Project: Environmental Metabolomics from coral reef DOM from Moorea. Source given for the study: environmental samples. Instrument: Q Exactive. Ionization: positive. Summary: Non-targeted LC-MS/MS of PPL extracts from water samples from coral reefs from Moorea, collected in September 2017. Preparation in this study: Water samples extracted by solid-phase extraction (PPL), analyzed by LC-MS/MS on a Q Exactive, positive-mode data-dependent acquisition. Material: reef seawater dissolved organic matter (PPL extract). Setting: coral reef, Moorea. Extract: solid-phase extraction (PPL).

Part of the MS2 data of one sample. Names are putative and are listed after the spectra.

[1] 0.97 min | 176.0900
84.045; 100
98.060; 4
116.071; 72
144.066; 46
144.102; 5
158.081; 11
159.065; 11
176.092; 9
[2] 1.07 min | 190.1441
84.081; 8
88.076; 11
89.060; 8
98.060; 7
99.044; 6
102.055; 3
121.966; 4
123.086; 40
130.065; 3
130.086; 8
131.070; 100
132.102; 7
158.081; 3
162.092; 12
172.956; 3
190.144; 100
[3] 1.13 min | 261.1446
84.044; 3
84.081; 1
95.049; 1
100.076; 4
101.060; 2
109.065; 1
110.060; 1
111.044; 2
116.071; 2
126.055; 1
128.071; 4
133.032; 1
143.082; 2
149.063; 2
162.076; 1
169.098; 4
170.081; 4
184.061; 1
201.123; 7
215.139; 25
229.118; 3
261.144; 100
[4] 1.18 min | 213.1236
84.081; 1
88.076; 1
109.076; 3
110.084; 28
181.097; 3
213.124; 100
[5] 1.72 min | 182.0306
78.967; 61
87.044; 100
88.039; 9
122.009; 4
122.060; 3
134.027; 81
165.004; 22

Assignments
1 (176.0900): C7H14NO4+; most likely C7H13NO4 as [M+H]+. No structure assigned. Class: Carboxylic acids and derivatives.
Candidates for C7H13NO4 [M+H]+, with the chance of each: dimethyl 2-aminopentanedioate, COC(=O)CCC(N)C(=O)OC, p=0.37; none of these, p=0.63
2 (190.1441): Ion formula C9H20NO3+; adduct and structure open.
Candidates for C9H20NO3 [M]+, with the chance of each: [(2R)-4-ethoxy-2-hydroxy-4-oxobutyl]-trimethylazanium, CCOC(=O)CC(O)C[N+](C)(C)C, p=0.09; CC(O)CC(=O)OCC[N+](C)(C)C (in silico), p=0.06; C[N+](C)(C)CCCC(=O)OCCO (in silico), p=0.03; none of these, p=0.82
3 (261.1446): C11H21N2O5+; most likely C11H20N2O5 as [M+H]+. No structure assigned. Class: Carboxylic acids and derivatives.
4 (213.1236): Ion formula C10H17N2O3+; adduct and structure open.
5 (182.0306): Assigned ions: 165.004 C5H9O2S2+, 134.027 C4H8NO2S+, 122.009 C3H8NS2+, 88.039 C3H6NO2+, 87.044 C4H7O2+, 78.967 CH3S2+. C5H12NO2S2+; most likely C5H11NO2S2 as [M+H]+. No structure assigned. Class: Carboxylic acids and derivatives.
